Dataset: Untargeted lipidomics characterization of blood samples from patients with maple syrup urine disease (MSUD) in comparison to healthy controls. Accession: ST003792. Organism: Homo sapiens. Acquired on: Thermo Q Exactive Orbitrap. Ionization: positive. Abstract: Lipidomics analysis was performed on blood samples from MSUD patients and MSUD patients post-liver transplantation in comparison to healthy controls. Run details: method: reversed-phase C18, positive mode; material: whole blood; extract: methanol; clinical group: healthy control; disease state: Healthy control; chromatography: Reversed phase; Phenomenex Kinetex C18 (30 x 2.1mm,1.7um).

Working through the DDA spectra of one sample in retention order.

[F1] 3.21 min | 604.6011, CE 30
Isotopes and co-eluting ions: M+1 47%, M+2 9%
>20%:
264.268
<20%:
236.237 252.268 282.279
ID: Lipid: Cer 18:1;O2/22:0 (C40H79NO3, [M+H-H2O]+).

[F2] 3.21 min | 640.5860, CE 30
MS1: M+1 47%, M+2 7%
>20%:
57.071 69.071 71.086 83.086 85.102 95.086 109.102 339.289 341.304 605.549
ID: Head-group and chain ions give diacylglycerol: DG 18:0_18:1, C39H74O5, [M+NH4]+.
Peaks:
- 57.071 C4H9+
- 69.071 C5H9+
- 71.086 C5H11+
- 83.086 C6H11+
- 85.102 C6H13+
- 95.086 C7H11+
- 109.102 C8H13+
- 339.289 C21H39O3+

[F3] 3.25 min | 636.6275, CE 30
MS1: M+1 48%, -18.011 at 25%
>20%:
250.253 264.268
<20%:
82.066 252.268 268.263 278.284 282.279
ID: Lipid: Cer 18:1;O2/23:0 (C41H81NO3, [M+H]+).
Peaks:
- 268.263 C17H34NO+

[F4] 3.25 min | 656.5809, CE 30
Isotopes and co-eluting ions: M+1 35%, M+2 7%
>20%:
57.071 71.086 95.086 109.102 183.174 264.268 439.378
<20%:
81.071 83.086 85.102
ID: Level 3: TG 36:0 | C39H74O6 | [M+NH4]+.
Peaks:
- 57.071 C4H9+
- 71.086 C5H11+
- 81.071 C6H9+
- 83.086 C6H11+
- 85.102 C6H13+
- 95.086 C7H11+
- 109.102 C8H13+
- 183.174 C12H23O+

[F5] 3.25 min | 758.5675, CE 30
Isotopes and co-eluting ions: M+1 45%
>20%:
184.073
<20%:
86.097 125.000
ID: Level 3: PC 34:2 | C42H80NO8P | [M+H]+.
Peaks:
- 86.097 C5H12N+
- 184.073 C5H15NO4P+

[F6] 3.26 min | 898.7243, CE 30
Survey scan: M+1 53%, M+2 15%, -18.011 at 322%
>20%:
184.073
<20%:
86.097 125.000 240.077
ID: Lipid: PC 44:2 (C52H100NO8P, [M+H]+).
Peaks:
- 86.097 C5H12N+
- 184.073 C5H15NO4P+

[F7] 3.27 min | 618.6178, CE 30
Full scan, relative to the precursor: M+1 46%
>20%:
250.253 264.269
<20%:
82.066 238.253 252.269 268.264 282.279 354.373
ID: [M+H-H2O]+ of Cer 41:1;O2, C41H81NO3 (rule-based lipid annotation).
Peaks:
- 238.253 C16H32N+
- 250.253 C17H32N+
- 252.269 C17H34N+
- 264.269 C18H34N+
- 268.264 C17H34NO+
- 282.279 C18H36NO+

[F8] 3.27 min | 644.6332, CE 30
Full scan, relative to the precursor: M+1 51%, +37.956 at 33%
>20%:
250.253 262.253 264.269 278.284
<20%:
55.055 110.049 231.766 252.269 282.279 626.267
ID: Cer 43:2;O2, C43H83NO3, [M+H-H2O]+; ceramide by its class-specific fragments.
Peaks:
- 55.055 C4H7+
- 252.269 C17H34N+
- 264.269 C18H34N+
- 282.279 C18H36NO+

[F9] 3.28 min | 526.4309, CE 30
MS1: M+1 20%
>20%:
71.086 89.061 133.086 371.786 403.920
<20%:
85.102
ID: Ion C27H60NO8+, likely [M+NH4]+ of C27H56O8; structure open. Likely class: Organooxygen compounds.
Peaks:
- 71.086 C5H11+
- 85.102 C6H13+
Possible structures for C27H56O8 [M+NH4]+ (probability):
- CCCCCCCCCCCCCOCCOCCOCCOCCOCCOCCOCCO: 62%
- CC(C)CCCCCCCCCCOCCOCCOCCOCCOCCOCCOCCO: 4%
- none of these: 34%

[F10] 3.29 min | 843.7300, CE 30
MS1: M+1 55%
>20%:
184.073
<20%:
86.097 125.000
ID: Fragments are those of a sphingomyelin. Mass fits SM 44:1;O2, C49H99N2O6P, as [M+H]+.
Peaks:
- 86.097 C5H12N+
- 184.073 C5H15NO4P+

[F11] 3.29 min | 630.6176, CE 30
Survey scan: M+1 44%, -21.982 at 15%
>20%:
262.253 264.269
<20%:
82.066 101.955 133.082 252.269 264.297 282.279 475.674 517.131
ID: Head-group and chain ions give ceramide: Cer 18:1;O2/24:1, C42H81NO3, [M+H-H2O]+.
Peaks:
- 82.066 C5H8N+
- 252.269 C17H34N+
- 262.253 C18H32N+
- 264.269 C18H34N+
- 282.279 C18H36NO+

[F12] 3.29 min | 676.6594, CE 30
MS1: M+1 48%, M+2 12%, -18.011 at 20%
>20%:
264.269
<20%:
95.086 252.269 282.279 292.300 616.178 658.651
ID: ceramide; Cer 18:1;O2/26:1; C44H85NO3; [M+H]+.
Peaks:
- 252.269 C17H34N+
- 264.269 C18H34N+
- 292.300 C20H38N+

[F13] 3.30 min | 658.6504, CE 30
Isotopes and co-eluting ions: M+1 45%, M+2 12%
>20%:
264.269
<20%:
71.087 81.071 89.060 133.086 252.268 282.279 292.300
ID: Cer 18:1;O2/26:1, C44H85NO3, [M+H-H2O]+; ceramide by its class-specific fragments.
Peaks:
- 264.269 C18H34N+
- 282.279 C18H36NO+
- 292.300 C20H38N+

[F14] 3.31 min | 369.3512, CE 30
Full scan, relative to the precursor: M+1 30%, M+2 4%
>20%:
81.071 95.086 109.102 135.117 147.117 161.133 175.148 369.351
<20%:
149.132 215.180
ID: The ion is C27H45+. Likely class: Steroids and steroid derivatives.
Peaks:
- 81.071 C6H9+
- 95.086 C7H11+
- 109.102 C8H13+
- 135.117 C10H15+
- 147.117 C11H15+
- 149.132 C11H17+
- 161.133 C12H17+
- 175.148 C13H19+
- 215.180 C16H23+
- 369.351 C27H45+ (precursor)

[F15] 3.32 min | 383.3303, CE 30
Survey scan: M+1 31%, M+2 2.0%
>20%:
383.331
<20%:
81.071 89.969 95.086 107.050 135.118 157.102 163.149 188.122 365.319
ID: The ion is C27H43O+. Likely class: Steroids and steroid derivatives.
Peaks:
- 81.071 C6H9+
- 95.086 C7H11+
- 107.050 C7H7O+
- 135.118 C10H15+
- 157.102 C12H13+
- 163.149 C12H19+
- 383.331 C27H43O+ (precursor)

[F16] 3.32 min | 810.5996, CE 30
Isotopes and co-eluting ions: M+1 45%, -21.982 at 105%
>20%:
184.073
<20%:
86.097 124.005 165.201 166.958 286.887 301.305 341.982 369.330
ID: Ion C46H85NO8P+, likely [M+H]+ of C46H84NO8P; structure open. Likely class: Glycerophospholipids.
Peaks:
- 86.097 C5H12N+
- 184.073 C5H15NO4P+

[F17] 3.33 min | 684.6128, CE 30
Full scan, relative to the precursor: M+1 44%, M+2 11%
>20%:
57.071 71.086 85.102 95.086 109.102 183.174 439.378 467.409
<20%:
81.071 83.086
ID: triacylglycerol; TG 38:0; C41H78O6; [M+NH4]+.
Peaks:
- 57.071 C4H9+
- 71.086 C5H11+
- 81.071 C6H9+
- 83.086 C6H11+
- 85.102 C6H13+
- 95.086 C7H11+
- 109.102 C8H13+
- 183.174 C12H23O+
- 467.409 C29H55O4+

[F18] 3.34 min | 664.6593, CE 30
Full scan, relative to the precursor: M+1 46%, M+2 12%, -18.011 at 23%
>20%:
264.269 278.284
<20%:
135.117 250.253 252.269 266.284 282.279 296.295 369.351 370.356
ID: Cer 43:1;O2, C43H85NO3, [M+H]+; ceramide by its class-specific fragments.
Peaks:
- 250.253 C17H32N+
- 252.269 C17H34N+
- 264.269 C18H34N+
- 278.284 C19H36N+
- 296.295 C19H38NO+

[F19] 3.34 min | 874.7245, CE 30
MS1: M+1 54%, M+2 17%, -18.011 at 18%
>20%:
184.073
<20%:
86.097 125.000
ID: Ion C50H101NO8P+, likely [M+H]+ of C50H100NO8P; structure open. Likely class: Glycerophospholipids.
Peaks:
- 86.097 C5H12N+
- 184.073 C5H15NO4P+

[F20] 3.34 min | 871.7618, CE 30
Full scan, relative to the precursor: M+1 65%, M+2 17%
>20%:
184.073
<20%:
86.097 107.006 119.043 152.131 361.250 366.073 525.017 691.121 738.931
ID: Lipid: SM 46:1;O2 (C51H103N2O6P, [M+H]+).
Peaks:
- 86.097 C5H12N+
- 184.073 C5H15NO4P+

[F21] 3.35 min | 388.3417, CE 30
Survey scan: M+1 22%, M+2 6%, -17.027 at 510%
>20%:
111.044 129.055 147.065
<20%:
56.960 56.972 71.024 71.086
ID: The ion is C22H46NO4+. Likely class: Fatty Acyls.
Peaks:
- 71.086 C5H11+
- 111.044 C6H7O2+
- 129.055 C6H9O3+
- 147.065 C6H11O4+

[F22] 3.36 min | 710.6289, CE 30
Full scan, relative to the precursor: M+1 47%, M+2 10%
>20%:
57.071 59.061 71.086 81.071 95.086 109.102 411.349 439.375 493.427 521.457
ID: The ion is C43H84NO6+. Likely class: Glycerolipids.
Peaks:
- 57.071 C4H9+
- 71.086 C5H11+
- 81.071 C6H9+
- 95.086 C7H11+
- 109.102 C8H13+
- 411.349 C25H47O4+
- 493.427 C31H57O4+
- 521.457 C33H61O4+

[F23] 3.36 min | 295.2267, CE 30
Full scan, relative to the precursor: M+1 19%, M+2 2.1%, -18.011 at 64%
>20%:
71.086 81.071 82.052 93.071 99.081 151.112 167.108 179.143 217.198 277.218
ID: The ion is C18H31O3+.
Peaks:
- 71.086 C5H11+
- 81.071 C6H9+
- 93.071 C7H9+
- 99.081 C6H11O+
- 151.112 C10H15O+
- 167.108 C10H15O2+
- 179.143 C12H19O+
- 277.218 C18H29O2+ loss of H2O

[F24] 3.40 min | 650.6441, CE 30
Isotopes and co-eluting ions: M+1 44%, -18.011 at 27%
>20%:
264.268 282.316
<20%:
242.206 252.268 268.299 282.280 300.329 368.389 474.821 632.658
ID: ceramide; Cer 18:1;O2/24:0; C42H83NO3; [M+H]+.
Peaks:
- 282.280 C18H36NO+
- 282.316 C19H40N+
- 300.329 C19H42NO+
- 368.389 C24H50NO+

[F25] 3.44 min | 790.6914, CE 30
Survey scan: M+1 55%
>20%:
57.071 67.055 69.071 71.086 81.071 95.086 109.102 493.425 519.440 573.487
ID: triacylglycerol; TG 46:3; C49H88O6; [M+NH4]+.
Peaks:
- 57.071 C4H9+
- 67.055 C5H7+
- 69.071 C5H9+
- 71.086 C5H11+
- 81.071 C6H9+
- 95.086 C7H11+
- 109.102 C8H13+

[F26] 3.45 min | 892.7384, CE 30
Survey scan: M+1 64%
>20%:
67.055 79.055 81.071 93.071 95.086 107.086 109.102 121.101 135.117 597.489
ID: The ion is C55H99NNaO6+. This ion alone may not settle the call.
Peaks:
- 67.055 C5H7+
- 79.055 C6H7+
- 81.071 C6H9+
- 93.071 C7H9+
- 95.086 C7H11+
- 107.086 C8H11+
- 109.102 C8H13+
- 121.101 C9H13+
- 135.117 C10H15+

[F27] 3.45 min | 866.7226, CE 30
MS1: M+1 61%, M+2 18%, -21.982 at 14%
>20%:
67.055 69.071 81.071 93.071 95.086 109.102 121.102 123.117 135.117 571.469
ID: Ion C55H96NO6+, likely [M+NH4]+ of C55H92O6; structure open. Likely class: Glycerolipids.
Peaks:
- 67.055 C5H7+
- 69.071 C5H9+
- 81.071 C6H9+
- 93.071 C7H9+
- 95.086 C7H11+
- 109.102 C8H13+
- 121.102 C9H13+
- 123.117 C9H15+
- 135.117 C10H15+

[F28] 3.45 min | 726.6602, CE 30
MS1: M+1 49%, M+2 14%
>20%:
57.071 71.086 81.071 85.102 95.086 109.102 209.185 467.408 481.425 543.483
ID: Ion formula probably C44H88NO6+.
Peaks:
- 57.071 C4H9+
- 71.086 C5H11+
- 81.071 C6H9+
- 85.102 C6H13+
- 95.086 C7H11+
- 109.102 C8H13+

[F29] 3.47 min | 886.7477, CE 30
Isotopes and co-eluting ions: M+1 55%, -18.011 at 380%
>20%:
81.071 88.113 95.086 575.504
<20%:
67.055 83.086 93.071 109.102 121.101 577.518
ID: The ion is C55H100NO7+.
Peaks:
- 67.055 C5H7+
- 81.071 C6H9+
- 83.086 C6H11+
- 93.071 C7H9+
- 95.086 C7H11+
- 109.102 C8H13+
- 121.101 C9H13+
- 575.504 C37H67O4+

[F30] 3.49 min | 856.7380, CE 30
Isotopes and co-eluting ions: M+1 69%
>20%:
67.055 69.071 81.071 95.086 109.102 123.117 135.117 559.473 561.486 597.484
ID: Lipid: TG 51:5 (C54H94O6, [M+NH4]+).
Peaks:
- 67.055 C5H7+
- 69.071 C5H9+
- 81.071 C6H9+
- 95.086 C7H11+
- 109.102 C8H13+
- 123.117 C9H15+
- 135.117 C10H15+
- 559.473 C36H63O4+
